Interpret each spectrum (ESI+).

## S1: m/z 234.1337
strong (>30%): 172.9523 216.1233 [C10H18NO4+ loss of H2O] 234.1340 [C10H20NO5+ (precursor)]
medium (5-30%): 72.0811 [C4H10N+ loss of C6H10O5] 84.0809 [C5H10N+ loss of C5H10O5] 86.0965 [C5H12N+ loss of C5H8O5] 101.0597 [C5H9O2+ loss of C5H11NO3] 118.0862 [C5H12NO2+ loss of C5H8O3] 138.0912 [C8H12NO+ loss of C2H8O4] 154.9419 156.1018 [C8H14NO2+ loss of C2H6O3] 174.1128 [C8H16NO3+ loss of C2H4O2] 188.0925 [C8H14NO4+ loss of C2H6O] 190.9627 198.1129 [C10H16NO3+ loss of 2 H2O] 216.0876 217.1264
weak (<5%): 55.0547 70.0655 [C4H8N+ loss of C6H12O5] 74.0603 [C3H8NO+ loss of C7H12O4] 87.0442 90.0549 97.0285 98.0602 [C5H8NO+ loss of C5H12O4] 99.0443 100.0758 102.0551 [C4H8NO2+ loss of C6H12O3] 112.0760 114.0913 116.0708 130.0864 136.9312 142.0865 170.0814 [C8H12NO3+ loss of C2H8O2] 174.0766 216.1590
Likely formula C10H19NO5 ([M+H]+, ion C10H20NO5+). Observed at 0.3 min.

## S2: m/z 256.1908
strong (>30%): 112.0756 [C6H10NO+ loss of C8H16O2] 130.0863 [C6H12NO2+ loss of C8H14O] 256.1905 [C14H26NO3+ (precursor)]
medium (5-30%): 70.0654 [C4H8N+ loss of C10H18O3] 84.0808 [C5H10N+ loss of C9H16O3] 101.0595 [C5H9O2+ loss of C9H17NO] 156.0806 175.8167 191.1533 238.1794 [C14H24NO2+ loss of H2O]
Likely formula C14H25NO3 ([M+H]+, ion C14H26NO3+). Likely class: Pyrrolidines. Observed at 2.5 min.

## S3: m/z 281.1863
strong (>30%): 264.1595 [C15H22NO3+ loss of NH3]
medium (5-30%): 81.0698 [C6H9+] 107.0492 [C7H7O+ loss of C8H18N2O2] 121.0286 [C7H5O2+ loss of C8H20N2O] 159.0439 235.0751 236.1279 [C13H18NO3+ loss of C2H7N] 253.0858 262.1454 263.0704 265.1628 281.1862 [C15H25N2O3+ (precursor)]
weak (<5%): 60.9005 83.0492
Composition C15H25N2O3+; not identified further. Observed at 3.1 min.
Candidates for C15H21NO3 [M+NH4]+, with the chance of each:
Hydroxypethidine, CCOC(=O)C1(c2cccc(O)c2)CCN(C)CC1 (17%)
not listed (83%)

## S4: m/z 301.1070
strong (>30%): 123.0441 [C7H7O2+ loss of C10H10O3] 161.0598 [C10H9O2+ loss of C7H8O3] 207.0656 [C11H11O4+ loss of C6H6O] 265.0870 [C17H13O3+ loss of 2 H2O] 283.0971 [C17H15O4+ loss of H2O]
medium (5-30%): 107.0492 [C7H7O+ loss of C10H10O4] 121.0286 [C7H5O2+ loss of C10H12O3] 137.0237 [C7H5O3+ loss of C10H12O2] 147.0442 [C9H7O2+ loss of C8H10O3] 177.0540 [C10H9O3+ loss of C7H8O2] 189.0540 [C11H9O3+ loss of C6H8O2] 237.0894 241.0861 [C15H13O3+ loss of C2H4O2] 247.0752 [C17H11O2+ loss of 3 H2O] 266.0888 301.1049 [C17H17O5+ (precursor)]
weak (<5%): 67.0545 69.0704 [C5H9+] 102.0915 124.0475 145.0654 194.2304 195.0792 208.0692 219.0785 222.9818 223.0754 [C15H11O2+ loss of C2H6O3] 242.0570 247.1686 249.0141 256.1772
Likely formula C17H16O5 ([M+H]+, ion C17H17O5+). Observed at 3.0 min.

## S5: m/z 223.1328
strong (>30%): 95.0855 [C7H11+ loss of C6H8O3] 107.0854 [C8H11+ loss of C5H8O3] 123.0803 [C8H11O+ loss of C5H8O2] 135.1170 [C10H15+ loss of C3H4O3] 139.0754 [C8H11O2+ loss of C5H8O] 149.1326 [C11H17+ loss of C2H2O3] 171.0208 177.1275 [C12H17O+ loss of CH2O2] 180.0257 223.1327 [C13H19O3+ (precursor)]
medium (5-30%): 56.9653 67.0546 [C5H7+ loss of C8H12O3] 69.0338 [C4H5O+ loss of C9H14O2] 81.0703 [C6H9+ loss of C7H10O3] 83.0495 [C5H7O+ loss of C8H12O2] 84.0445 93.0699 [C7H9+ loss of C6H10O3] 95.0490 [C6H7O+ loss of C7H12O2] 105.0702 [C8H9+ loss of C5H10O3] 107.0489 [C7H7O+ loss of C6H12O2] 109.1012 [C8H13+ loss of C5H6O3] 119.0859 [C9H11+ loss of C4H8O3] 121.0645 [C8H9O+ loss of C5H10O2] 121.1012 [C9H13+ loss of C4H6O3] 125.0959 [C8H13O+ loss of C5H6O2] 135.0802 [C9H11O+ loss of C4H8O2] 137.0962 [C9H13O+ loss of C4H6O2] 149.0963 [C10H13O+ loss of C3H6O2] 159.1167 [C12H15+ loss of CH2O2 + H2O] 167.0704 [C9H11O3+ loss of C4H8] 170.0182 179.0246 180.0421 189.0307 195.1381 [C12H19O2+ loss of CO] 205.1225 [C13H17O2+ loss of H2O]
Composition C13H19O3+; not identified further. Observed at 3.2 min.

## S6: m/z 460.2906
strong (>30%): 144.1020 244.1546 [C12H22NO4+]
medium (5-30%): 84.0812 101.0598 [C5H9O2+] 118.0865 126.0919 302.1966 [C15H28NO5+ loss of C8H14O3] 358.2224 [C18H32NO6+ loss of C5H10O2] 460.2975
weak (<5%): 140.0705
The ion is best explained as C23H42NO8+. Observed at 2.9 min.

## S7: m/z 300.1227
strong (>30%): 265.0861 [C17H13O3+ loss of H2O + NH3] 300.1237 [C17H18NO4+ (precursor)]
medium (5-30%): 70.0655 [C4H8N+] 79.0545 [C6H7+] 81.0701 [C6H9+] 84.0812 [C5H10N+] 107.0490 [C7H7O+ loss of C10H11NO3] 123.0440 [C7H7O2+ loss of C10H11NO2] 128.0710 [C6H10NO2+ loss of C11H8O2] 185.9479 214.2154 223.0753 [C15H11O2+ loss of C2H7NO2] 241.0866 [C15H13O3+ loss of C2H5NO] 282.1117 [C17H16NO3+ loss of H2O] 282.1718 282.2056
Best ion formula, uncertain: C17H18NO4+. Observed at 3.0 min.

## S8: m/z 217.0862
strong (>30%): 107.0492 [C7H7O+ loss of C6H6O2] 123.0440 [C7H7O2+ loss of C6H6O] 157.0258 199.0753 [C13H11O2+ loss of H2O] 217.0860 [C13H13O3+ (precursor)]
medium (5-30%): 55.0182 [C3H3O+ loss of C10H10O2] 95.0490 [C6H7O+ loss of C7H6O2] 105.0697 [C8H9+ loss of C5H4O3] 143.0856 [C11H11+ loss of C2H2O3] 153.0700 [C12H9+ loss of CH2O2 + H2O] 157.0649 [C11H9O+ loss of C2H4O2] 171.0804 [C12H11O+ loss of CH2O2] 181.0650 [C13H9O+ loss of 2 H2O] 189.0911 [C12H13O2+ loss of CO] 198.1125
weak (<5%): 67.0546 68.8816 68.9975 [C3HO2+ loss of C10H12O] 129.0700 161.0601 [C10H9O2+ loss of C3H4O]
Best ion formula, uncertain: C13H13O3+. Observed at 2.5 min.

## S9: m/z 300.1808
strong (>30%): 254.1754 [C14H24NO3+ loss of CH2O2] 300.1812 [C15H26NO5+ (precursor)]
medium (5-30%): 70.0652 [C4H8N+] 84.0809 [C5H10N+] 95.0497 [C6H7O+] 100.0760 [C5H10NO+] 128.0705 [C6H10NO2+ loss of C9H16O3] 138.0546 [C7H8NO2+ loss of C8H18O3] 216.0689 246.1397 255.1775 256.1911 [C14H26NO3+ loss of CO2] 283.0968
weak (<5%): 60.9758 236.0789
Composition C15H26NO5+; not identified further. Likely class: Carboxylic acids and derivatives. Observed at 2.5 min.

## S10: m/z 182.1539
strong (>30%): 182.1539 [C11H20NO+ (precursor)]
medium (5-30%): 113.9637 123.1172 [C9H15+ loss of C2H5NO] 136.0754 137.0233 137.0600 147.1170 [C11H15+ loss of H2O + NH3]
weak (<5%): 81.0703 [C6H9+ loss of C5H11NO] 82.0652 [C5H8N+ loss of C6H12O] 93.0701 [C7H9+ loss of C4H11NO] 105.0699 [C8H9+ loss of C3H11NO] 121.1013 [C9H13+ loss of C2H7NO] 131.9736 165.0544 176.9809
Composition C11H20NO+; not identified further. Observed at 0.8 min.

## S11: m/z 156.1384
strong (>30%): 69.0702 [C5H9+ loss of C4H9NO] 156.1385 [C9H18NO+ (precursor)]
medium (5-30%): 55.0548 [C4H7+ loss of C5H11NO] 56.0501 [C3H6N+ loss of C6H12O] 57.0343 [C3H5O+ loss of C6H13N] 65.0785 67.0546 [C5H7+ loss of C4H11NO] 72.9375 74.0968 [C4H12N+ loss of C5H6O] 79.0542 [C6H7+ loss of C3H11NO] 93.0700 [C7H9+ loss of C2H9NO] 95.0856 [C7H11+ loss of C2H7NO] 110.0713 112.0172 114.9656 115.9638 121.1019 [C9H13+ loss of H2O + NH3] 130.0632 138.1277 [C9H16N+ loss of H2O]
weak (<5%): 55.0187 [C3H3O+ loss of C6H15N]
Composition C9H18NO+; not identified further. Observed at 1.8 min.
Candidates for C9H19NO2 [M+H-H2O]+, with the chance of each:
9-aminononanoic acid, NCCCCCCCCC(=O)O (39%)
not listed (61%)

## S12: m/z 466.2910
strong (>30%): 110.0713 [C5H8N3+] 156.0770 [C6H10N3O2+]
medium (5-30%): 95.0604 [C5H7N2+] 280.1535 [C15H22NO4+ loss of C9H18N2O2] 356.1976 402.2020 420.2130 448.2063 448.2801 [C24H38N3O5+ loss of H2O] 466.2880 [C24H40N3O6+ (precursor)]
weak (<5%): 81.0449 [C4H5N2+] 81.0701 90.1045 100.0756 [C5H10NO+] 106.0711 123.0442 [C7H7O2+] 127.0507 237.0752 258.9803 261.3158 276.1214 303.1342 402.2722
Likely formula C24H39N3O6 ([M+H]+, ion C24H40N3O6+). Likely class: Carboxylic acids and derivatives. Observed at 3.2 min.

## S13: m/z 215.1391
strong (>30%): 72.0811 [C4H10N+ loss of C6H9NO3] 116.0707 [C5H10NO2+ loss of C5H9NO] 215.1391 [C10H19N2O3+ (precursor)]
medium (5-30%): 55.0548 70.0655 [C4H8N+ loss of C6H11NO3] 84.0808 [C5H10N+ loss of C5H9NO3] 86.0966 [C5H12N+ loss of C5H7NO3] 87.0441 100.0760 [C5H10NO+ loss of C5H9NO2] 101.0598 130.0865 [C6H12NO2+ loss of C4H7NO] 154.0860 [C8H12NO2+ loss of C2H7NO] 156.1387 184.1079 196.1080 197.1290 [C10H17N2O2+ loss of H2O] 198.1262
weak (<5%): 72.0447 84.0445 [C4H6NO+ loss of C6H13NO2] 86.0600 88.0756 [C4H10NO+ loss of C6H9NO2] 98.0601 98.0964 [C6H12N+ loss of C4H7NO3] 112.0757 [C6H10NO+ loss of C4H9NO2] 126.0912 [C7H12NO+ loss of C3H7NO2] 128.1066 [C7H14NO+ loss of C3H5NO2] 137.0599 142.0862 152.0704 156.1018 [C8H14NO2+ loss of C2H5NO] 170.0813 [C8H12NO3+ loss of C2H7N] 170.1174 [C9H16NO2+ loss of CH3NO] 179.0818 197.0918 198.0761 198.1487
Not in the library, but it fragments like H-thr-pro-oh (CC(O)C(N)C(=O)N1CCCC1C(=O)O) offset by -1.9793 = +CH2 -O. (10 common, 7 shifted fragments) Ion C10H19N2O3+, neutral C10H18N2O3. The scaffold is a hypothesis. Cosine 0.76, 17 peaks. Observed at 0.4 min.

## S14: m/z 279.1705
strong (>30%): 120.0808 [C8H10N+ loss of C7H13NO3]
medium (5-30%): 86.0966 [C5H12N+ loss of C10H11NO3] 279.1721 [C15H23N2O3+ (precursor)]
weak (<5%): 70.0655 [C4H8N+] 76.0148 84.0810 [C5H10N+ loss of C10H13NO3] 121.0839 132.1016 [C6H14NO2+ loss of C9H9NO] 149.0239 233.1662
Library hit: H-Phe-Leu-OH; C15H22N2O3; [M+H]+; CC(C)CC(NC(=O)C(N)Cc1ccccc1)C(=O)O. Could also be Phenylalanylisoleucine (CCC(C)C(NC(=O)C(N)Cc1ccccc1)C(=O)O). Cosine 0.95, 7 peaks. Observed at 2.4 min.

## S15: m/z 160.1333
strong (>30%): 113.9638 142.1227 [C8H16NO+ loss of H2O] 160.1333 [C8H18NO2+ (precursor)]
medium (5-30%): 55.0549 [C4H7+ loss of C4H11NO2] 72.0812 [C4H10N+ loss of C4H8O2] 72.9374 79.0545 [C6H7+ loss of C2H11NO2] 81.0699 [C6H9+ loss of C2H9NO2] 83.0857 [C6H11+ loss of C2H7NO2] 90.0552 [C3H8NO2+ loss of C5H10] 97.1014 [C7H13+ loss of CH5NO2] 100.0394 100.1121 [C6H14N+ loss of C2H4O2] 105.0699 107.0857 [C8H11+ loss of 2 H2O + NH3] 114.1278 [C7H16N+ loss of CH2O2] 124.1120 [C8H14N+ loss of 2 H2O] 125.0962 [C8H13O+ loss of H2O + NH3] 131.9742 142.0864
weak (<5%): 55.0571 63.9651 64.9909 69.9302 71.0860 133.1008 143.1259
Composition C8H18NO2+; not identified further. Observed at 0.6 min.

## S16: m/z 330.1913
strong (>30%): 270.1703 [C14H24NO4+ loss of C2H4O2] 330.1926 [C16H28NO6+ (precursor)]
medium (5-30%): 70.0656 [C4H8N+] 72.0810 [C4H10N+] 84.0812 [C5H10N+] 100.8629 107.0493 [C7H7O+] 116.0706 [C5H10NO2+] 116.1071 [C6H14NO+] 123.0439 [C7H7O2+] 127.0868 128.8576 222.9488 224.1650 [C13H22NO2+ loss of C3H6O4] 252.1594 [C14H22NO3+ loss of C2H6O3] 284.1865 [C15H26NO4+ loss of CH2O2] 320.8689
Likely formula C16H27NO6 ([M+H]+, ion C16H28NO6+). Observed at 2.6 min.

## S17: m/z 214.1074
strong (>30%): 70.0655 [C4H8N+ loss of C6H8O4] 74.0603 [C3H8NO+ loss of C7H8O3] 84.0810 [C5H10N+ loss of C5H6O4] 116.0707 [C5H10NO2+ loss of C5H6O2] 158.0813 [C7H12NO3+ loss of C3H4O] 170.1175 [C9H16NO2+ loss of CO2] 198.1121
medium (5-30%): 55.0547 [C4H7+ loss of C6H9NO4] 72.0811 [C4H10N+ loss of C6H6O4] 81.0337 [C5H5O+ loss of C5H11NO3] 84.0443 [C4H6NO+ loss of C6H10O3] 86.0602 [C4H8NO+ loss of C6H8O3] 86.0963 [C5H12N+ loss of C5H4O4] 87.0440 [C4H7O2+ loss of C6H9NO2] 98.0599 [C5H8NO+ loss of C5H8O3] 98.0965 [C6H12N+ loss of C4H4O4] 100.0756 [C5H10NO+ loss of C5H6O3] 101.0597 [C5H9O2+ loss of C5H7NO2] 112.0753 [C6H10NO+ loss of C4H6O3] 114.0546 [C5H8NO2+ loss of C5H8O2] 126.0909 [C7H12NO+ loss of C3H4O3] 128.0700 [C6H10NO2+ loss of C4H6O2] 130.0859 [C6H12NO2+ loss of C4H4O2] 139.0860 142.0865 [C7H12NO2+ loss of C3H4O2] 152.0710 [C8H10NO2+ loss of C2H6O2] 154.0858 [C8H12NO2+ loss of C2H4O2] 156.1018 [C8H14NO2+ loss of C2H2O2] 157.0968 169.0968 170.0811 [C8H12NO3+ loss of C2H4O] 180.1011 197.0921 197.1273 198.1477 199.1069
Composition C10H16NO4+; not identified further. Observed at 0.3 min.

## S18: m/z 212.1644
strong (>30%): 56.0500 [C3H6N+ loss of C9H16O2] 194.1539 [C12H20NO+ loss of H2O] 212.1647 [C12H22NO2+ (precursor)]
medium (5-30%): 55.0547 [C4H7+ loss of C8H15NO2] 67.0546 [C5H7+ loss of C7H15NO2] 70.0290 [C3H4NO+ loss of C9H18O] 70.0657 [C4H8N+ loss of C8H14O2] 79.0544 [C6H7+ loss of C6H15NO2] 81.0701 [C6H9+ loss of C6H13NO2] 84.9598 91.0544 [C7H7+ loss of C5H15NO2] 93.0699 [C7H9+ loss of C5H13NO2] 94.0650 [C6H8N+ loss of C6H14O2] 95.0493 [C6H7O+ loss of C6H15NO] 95.0854 [C7H11+ loss of C5H11NO2] 100.0755 [C5H10NO+ loss of C7H12O] 101.0606 [C5H9O2+ loss of C7H13N] 101.8501 107.0858 [C8H11+ loss of C4H11NO2] 109.1012 [C8H13+ loss of C4H9NO2] 111.0797 [C7H11O+ loss of C5H11NO] 112.0756 [C6H10NO+ loss of C6H12O] 133.1009 [C10H13+ loss of C2H9NO2] 134.1793 135.1160 [C10H15+ loss of C2H7NO2] 149.1328 [C11H17+ loss of CH5NO2] 166.1219 [C10H16NO+ loss of C2H6O] 177.1267 [C12H17O+ loss of H2O + NH3] 194.1176
Composition C12H22NO2+; not identified further. Observed at 2.5 min.

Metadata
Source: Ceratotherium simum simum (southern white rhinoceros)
MS platform: Q Exactive
Method: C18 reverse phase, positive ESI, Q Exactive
Health: healthy
Latitude and longitude as deposited: 32.88 N, 117.23 W
Material: feces
Setting: zoo
Sex: female
Extract: methanol-water (1:1)
Study: SD Zoo - Rhino fecal samples 2019
Tags: Rhino, fecal
MassIVE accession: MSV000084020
